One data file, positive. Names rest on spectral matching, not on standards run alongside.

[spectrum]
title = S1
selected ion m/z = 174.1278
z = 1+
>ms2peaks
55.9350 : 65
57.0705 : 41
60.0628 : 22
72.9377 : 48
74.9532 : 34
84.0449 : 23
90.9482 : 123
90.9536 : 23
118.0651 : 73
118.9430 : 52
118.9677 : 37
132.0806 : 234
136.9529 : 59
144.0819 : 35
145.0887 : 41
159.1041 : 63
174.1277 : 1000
Ion C12H16N+, likely [M+H]+ of C12H15N; structure open. It comes off at 0.3 min.
Candidates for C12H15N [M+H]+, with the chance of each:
2,2,4-Trimethyl-1,2-dihydroquinoline, CC1=CC(C)(C)Nc2ccccc21: 18%
CC1Cc2cccc3c2N1C(C)C3: 4%
not listed: 78%

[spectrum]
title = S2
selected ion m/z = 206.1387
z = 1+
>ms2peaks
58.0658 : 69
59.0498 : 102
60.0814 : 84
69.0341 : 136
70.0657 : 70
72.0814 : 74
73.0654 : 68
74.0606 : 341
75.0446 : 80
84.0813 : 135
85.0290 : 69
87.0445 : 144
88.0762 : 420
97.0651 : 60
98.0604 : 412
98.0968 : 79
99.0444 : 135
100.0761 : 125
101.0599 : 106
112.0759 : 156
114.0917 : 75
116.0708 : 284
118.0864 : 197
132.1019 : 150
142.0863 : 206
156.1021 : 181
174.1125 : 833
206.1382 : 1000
Composition C9H20NO4+; not identified further. It comes off at 0.6 min.

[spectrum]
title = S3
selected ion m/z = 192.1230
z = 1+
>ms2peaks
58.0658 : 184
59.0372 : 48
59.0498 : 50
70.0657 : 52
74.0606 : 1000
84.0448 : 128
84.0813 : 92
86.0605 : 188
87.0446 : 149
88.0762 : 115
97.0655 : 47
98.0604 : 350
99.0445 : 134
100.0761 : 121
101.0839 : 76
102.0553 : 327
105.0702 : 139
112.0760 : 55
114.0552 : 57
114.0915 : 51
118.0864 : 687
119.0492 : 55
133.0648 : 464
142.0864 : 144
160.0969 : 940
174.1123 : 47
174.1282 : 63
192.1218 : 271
Assigned ions: 160.0969 C7H14NO3+, 118.0864 C5H12NO2+, 74.0606 C3H8NO+. Composition C8H18NO4+; not identified further. It comes off at 0.6 min.

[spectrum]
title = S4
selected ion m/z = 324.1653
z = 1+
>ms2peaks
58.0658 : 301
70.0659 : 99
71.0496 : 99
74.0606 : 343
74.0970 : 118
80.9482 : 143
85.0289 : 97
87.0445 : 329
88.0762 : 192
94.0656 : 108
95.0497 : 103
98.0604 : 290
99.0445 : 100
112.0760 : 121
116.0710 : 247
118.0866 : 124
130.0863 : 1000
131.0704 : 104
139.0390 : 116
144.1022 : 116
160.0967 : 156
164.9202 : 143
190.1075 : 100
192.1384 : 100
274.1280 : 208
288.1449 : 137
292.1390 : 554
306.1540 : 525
Ion C13H26NO8+, likely [M+H]+ of C13H25NO8; structure open. Class: Organooxygen compounds. It comes off at 0.7 min.

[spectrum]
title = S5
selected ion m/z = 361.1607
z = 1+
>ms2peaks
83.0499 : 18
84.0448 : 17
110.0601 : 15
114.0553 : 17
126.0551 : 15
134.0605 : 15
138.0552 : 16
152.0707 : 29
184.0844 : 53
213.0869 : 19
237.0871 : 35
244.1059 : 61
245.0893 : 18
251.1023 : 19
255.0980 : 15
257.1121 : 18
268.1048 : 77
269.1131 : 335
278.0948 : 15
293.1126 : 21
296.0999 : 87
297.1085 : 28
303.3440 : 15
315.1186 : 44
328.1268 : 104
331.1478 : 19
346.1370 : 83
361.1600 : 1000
Ion C15H25N2O8+, likely [M+H]+ of C15H24N2O8; structure open. Class: Carboxylic acids and derivatives. It comes off at 0.8 min.

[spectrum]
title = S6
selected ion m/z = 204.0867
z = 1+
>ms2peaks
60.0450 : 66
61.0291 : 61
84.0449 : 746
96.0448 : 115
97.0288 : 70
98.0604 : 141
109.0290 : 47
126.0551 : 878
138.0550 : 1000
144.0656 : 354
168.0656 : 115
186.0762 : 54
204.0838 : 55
Peaks explained: 144.0656 C6H10NO3+, 138.0550 C7H8NO2+, 126.0551 C6H8NO2+, 84.0449 C4H6NO+. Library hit: N-acetylglucosamine; C8H15NO6; [M+H-H2O]+; CC(=O)NC1C(O)OC(CO)C(O)C1O. The isomer N-Acetyl-D-Mannosamine (CC(O)=NC(C=O)C(O)C(O)C(O)CO) fits about as well. (Organic oxygen compounds / Organooxygen compounds). It comes off at 0.8 min.

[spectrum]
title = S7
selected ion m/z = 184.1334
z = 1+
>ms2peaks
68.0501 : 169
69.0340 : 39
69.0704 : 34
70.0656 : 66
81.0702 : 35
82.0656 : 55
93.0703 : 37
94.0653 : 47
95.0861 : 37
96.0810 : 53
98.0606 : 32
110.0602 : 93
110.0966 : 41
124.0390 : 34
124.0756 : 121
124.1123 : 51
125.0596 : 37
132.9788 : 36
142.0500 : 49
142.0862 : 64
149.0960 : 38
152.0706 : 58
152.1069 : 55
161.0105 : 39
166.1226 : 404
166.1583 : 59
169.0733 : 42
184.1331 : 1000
Fragment formulas: 166.1226 C10H16NO+, 124.0756 C7H10NO+, 110.0602 C6H8NO+, 68.0501 C4H6N+. Composition C10H18NO2+; not identified further. It comes off at 0.9 min.

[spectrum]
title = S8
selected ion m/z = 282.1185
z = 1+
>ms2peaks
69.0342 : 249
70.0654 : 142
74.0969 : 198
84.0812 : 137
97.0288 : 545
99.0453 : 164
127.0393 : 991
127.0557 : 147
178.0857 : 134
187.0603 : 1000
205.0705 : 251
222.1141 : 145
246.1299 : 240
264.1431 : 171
Ion C10H20NO8+, likely [M+NH4]+ of C10H16O8; structure open. It comes off at 0.9 min.
Candidates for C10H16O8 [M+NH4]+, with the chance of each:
CC(=O)OC1OC(CO)C(O)C(O)C1OC(C)=O: 11%
CC(=O)OCC1OC(OC(C)=O)C(O)C(O)C1O: 11%
CC(=O)OC1OC(CO)C(O)C(OC(C)=O)C1O: 5%
not listed: 73%

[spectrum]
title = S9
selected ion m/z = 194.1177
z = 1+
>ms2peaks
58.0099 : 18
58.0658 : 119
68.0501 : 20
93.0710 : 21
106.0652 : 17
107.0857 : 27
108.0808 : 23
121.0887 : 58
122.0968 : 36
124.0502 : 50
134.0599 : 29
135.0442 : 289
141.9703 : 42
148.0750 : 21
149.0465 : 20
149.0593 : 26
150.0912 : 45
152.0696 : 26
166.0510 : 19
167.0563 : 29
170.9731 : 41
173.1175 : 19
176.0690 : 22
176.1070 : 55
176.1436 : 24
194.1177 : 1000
Composition C11H16NO2+; not identified further. May be an in-source fragment. It comes off at 0.9 min.

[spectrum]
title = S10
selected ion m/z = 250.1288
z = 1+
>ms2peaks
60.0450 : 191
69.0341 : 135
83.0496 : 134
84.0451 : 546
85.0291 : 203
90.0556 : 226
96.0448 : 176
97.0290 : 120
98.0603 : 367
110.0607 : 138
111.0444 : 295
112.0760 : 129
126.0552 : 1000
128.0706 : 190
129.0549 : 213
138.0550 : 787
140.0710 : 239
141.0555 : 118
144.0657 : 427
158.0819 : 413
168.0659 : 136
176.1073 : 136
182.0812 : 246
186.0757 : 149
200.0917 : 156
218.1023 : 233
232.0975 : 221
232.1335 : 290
Ion C10H20NO6+, likely [M+H]+ of C10H19NO6; structure open. Class: Organooxygen compounds. It comes off at 0.9 min.

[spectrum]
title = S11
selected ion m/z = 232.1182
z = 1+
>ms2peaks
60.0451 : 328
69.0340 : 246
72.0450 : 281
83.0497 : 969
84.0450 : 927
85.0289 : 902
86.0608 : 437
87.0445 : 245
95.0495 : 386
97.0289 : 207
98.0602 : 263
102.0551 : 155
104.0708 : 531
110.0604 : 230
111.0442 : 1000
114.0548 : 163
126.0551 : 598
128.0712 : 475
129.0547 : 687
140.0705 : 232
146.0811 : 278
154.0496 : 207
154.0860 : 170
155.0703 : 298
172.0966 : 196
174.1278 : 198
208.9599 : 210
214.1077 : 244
Composition C10H18NO5+; not identified further. It comes off at 0.9 min.

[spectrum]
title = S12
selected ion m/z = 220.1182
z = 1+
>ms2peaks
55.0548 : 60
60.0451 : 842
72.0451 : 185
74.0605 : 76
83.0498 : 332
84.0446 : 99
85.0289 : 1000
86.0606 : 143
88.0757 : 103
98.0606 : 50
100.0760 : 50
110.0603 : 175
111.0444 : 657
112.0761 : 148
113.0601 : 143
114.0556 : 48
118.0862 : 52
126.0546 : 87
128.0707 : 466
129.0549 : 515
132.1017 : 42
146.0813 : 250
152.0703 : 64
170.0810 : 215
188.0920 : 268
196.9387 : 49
Assigned ions: 129.0549 C6H9O3+, 128.0707 C6H10NO2+, 111.0444 C6H7O2+, 85.0289 C4H5O2+, 83.0498 C5H7O+, 60.0451 C2H6NO+. Ion C9H18NO5+, likely [M+H]+ of C9H17NO5; structure open. Class: Organooxygen compounds. It comes off at 0.9 min.

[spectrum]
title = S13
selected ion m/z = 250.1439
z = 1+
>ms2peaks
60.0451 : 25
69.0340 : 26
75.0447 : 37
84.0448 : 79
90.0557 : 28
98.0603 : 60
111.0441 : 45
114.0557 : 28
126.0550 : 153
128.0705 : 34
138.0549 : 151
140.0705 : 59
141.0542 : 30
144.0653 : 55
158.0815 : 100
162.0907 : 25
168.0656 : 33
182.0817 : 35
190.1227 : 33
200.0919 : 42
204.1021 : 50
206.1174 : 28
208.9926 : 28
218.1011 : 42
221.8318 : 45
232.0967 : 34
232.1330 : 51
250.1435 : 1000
Composition C14H20NO3+; not identified further. It comes off at 0.9 min.

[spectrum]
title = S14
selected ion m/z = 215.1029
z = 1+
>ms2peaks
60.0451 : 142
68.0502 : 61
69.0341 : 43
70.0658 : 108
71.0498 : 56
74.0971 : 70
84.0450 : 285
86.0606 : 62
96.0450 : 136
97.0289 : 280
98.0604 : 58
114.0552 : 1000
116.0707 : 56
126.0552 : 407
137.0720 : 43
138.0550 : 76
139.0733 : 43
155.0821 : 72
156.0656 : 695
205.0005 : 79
Composition C9H15N2O4+; not identified further. It comes off at 0.9 min.

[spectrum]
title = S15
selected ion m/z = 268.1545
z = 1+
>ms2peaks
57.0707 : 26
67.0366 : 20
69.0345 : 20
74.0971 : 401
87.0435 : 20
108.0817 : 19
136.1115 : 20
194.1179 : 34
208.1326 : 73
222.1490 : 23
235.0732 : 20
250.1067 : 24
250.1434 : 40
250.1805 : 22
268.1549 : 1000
Peaks explained: 194.1179 C11H16NO2+, 74.0971 C4H12N+. Composition C14H22NO4+; not identified further. It comes off at 1.0 min.

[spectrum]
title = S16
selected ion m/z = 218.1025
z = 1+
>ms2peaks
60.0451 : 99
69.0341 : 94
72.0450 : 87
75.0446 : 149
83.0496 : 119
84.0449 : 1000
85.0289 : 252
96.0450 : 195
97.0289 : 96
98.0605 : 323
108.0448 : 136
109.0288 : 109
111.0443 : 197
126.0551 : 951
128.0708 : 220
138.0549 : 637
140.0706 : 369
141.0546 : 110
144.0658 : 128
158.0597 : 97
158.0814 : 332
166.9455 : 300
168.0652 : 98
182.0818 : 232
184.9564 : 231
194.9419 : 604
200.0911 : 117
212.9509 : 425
Composition C9H16NO5+; not identified further. It comes off at 1.0 min.

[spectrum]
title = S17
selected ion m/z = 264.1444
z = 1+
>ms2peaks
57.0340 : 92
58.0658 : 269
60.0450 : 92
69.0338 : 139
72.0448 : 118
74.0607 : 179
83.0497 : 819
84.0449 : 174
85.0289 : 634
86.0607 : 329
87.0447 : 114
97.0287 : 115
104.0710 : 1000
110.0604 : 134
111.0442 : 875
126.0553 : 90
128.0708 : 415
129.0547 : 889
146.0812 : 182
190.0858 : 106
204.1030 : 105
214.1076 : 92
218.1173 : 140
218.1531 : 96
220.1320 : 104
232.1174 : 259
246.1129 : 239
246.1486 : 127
Assigned ions: 129.0547 C6H9O3+, 104.0710 C4H10NO2+. Composition C11H22NO6+; not identified further. It comes off at 1.0 min.

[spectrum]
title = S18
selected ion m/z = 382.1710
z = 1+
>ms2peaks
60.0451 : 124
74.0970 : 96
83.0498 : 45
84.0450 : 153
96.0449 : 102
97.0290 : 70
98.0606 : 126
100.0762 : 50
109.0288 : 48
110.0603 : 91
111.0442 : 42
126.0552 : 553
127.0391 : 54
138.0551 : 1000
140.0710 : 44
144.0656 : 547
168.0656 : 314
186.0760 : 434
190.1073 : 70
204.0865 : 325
Ion C15H28NO10+, likely [M+H]+ of C15H27NO10; structure open. Class: Organooxygen compounds. It comes off at 1.0 min.

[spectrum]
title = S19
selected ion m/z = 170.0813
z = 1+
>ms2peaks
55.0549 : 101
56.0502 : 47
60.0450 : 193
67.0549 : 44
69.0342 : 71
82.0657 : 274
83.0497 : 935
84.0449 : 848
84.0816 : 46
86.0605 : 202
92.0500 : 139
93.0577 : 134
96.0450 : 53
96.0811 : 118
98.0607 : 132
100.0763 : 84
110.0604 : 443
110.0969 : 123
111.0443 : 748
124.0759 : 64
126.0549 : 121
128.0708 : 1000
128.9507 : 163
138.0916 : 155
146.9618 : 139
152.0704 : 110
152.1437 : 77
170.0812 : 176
Composition C8H12NO3+; not identified further. May be an in-source fragment. It comes off at 1.0 min.

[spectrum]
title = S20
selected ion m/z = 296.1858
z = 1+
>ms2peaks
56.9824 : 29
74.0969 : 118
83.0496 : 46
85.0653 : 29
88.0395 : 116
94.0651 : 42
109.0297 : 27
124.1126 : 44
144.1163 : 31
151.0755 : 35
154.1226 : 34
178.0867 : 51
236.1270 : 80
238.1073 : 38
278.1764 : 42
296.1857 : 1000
Composition C16H26NO4+; not identified further. It comes off at 1.0 min.
Candidates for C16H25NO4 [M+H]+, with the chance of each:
CCCCCCCNC(Cc1ccc(O)c(O)c1)C(=O)O: 34%
not listed: 66%

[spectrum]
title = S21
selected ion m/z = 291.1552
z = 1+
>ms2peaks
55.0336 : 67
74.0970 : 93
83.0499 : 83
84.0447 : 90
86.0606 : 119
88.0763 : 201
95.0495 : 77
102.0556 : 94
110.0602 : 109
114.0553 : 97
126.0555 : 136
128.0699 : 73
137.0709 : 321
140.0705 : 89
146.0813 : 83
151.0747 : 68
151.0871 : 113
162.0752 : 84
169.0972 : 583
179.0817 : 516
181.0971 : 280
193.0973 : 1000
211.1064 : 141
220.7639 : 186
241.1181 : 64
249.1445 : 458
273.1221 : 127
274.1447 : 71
Ion C12H23N2O6+, likely [M+H]+ of C12H22N2O6; structure open. It comes off at 1.0 min.

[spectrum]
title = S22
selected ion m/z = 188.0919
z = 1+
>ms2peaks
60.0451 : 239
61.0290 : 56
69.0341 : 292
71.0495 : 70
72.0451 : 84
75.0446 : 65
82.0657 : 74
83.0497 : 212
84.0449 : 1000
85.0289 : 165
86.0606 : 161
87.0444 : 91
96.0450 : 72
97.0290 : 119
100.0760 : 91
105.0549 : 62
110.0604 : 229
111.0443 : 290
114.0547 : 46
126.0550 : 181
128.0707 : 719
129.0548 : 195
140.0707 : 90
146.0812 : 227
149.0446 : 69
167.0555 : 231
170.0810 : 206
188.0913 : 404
Fragments: 128.0707 C6H10NO2+, 84.0449 C4H6NO+, 69.0341 C4H5O+. Composition C8H14NO4+; not identified further. Class: Organooxygen compounds. It comes off at 1.0 min.

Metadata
Source given for the study: environmental samples
Acquired on: Q Exactive HF
Preparation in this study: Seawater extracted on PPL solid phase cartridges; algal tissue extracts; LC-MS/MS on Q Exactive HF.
Material: seawater dissolved organic matter
Extract: PPL solid phase extraction
Water position: Benthos
Setting: kelp forest site 1
Data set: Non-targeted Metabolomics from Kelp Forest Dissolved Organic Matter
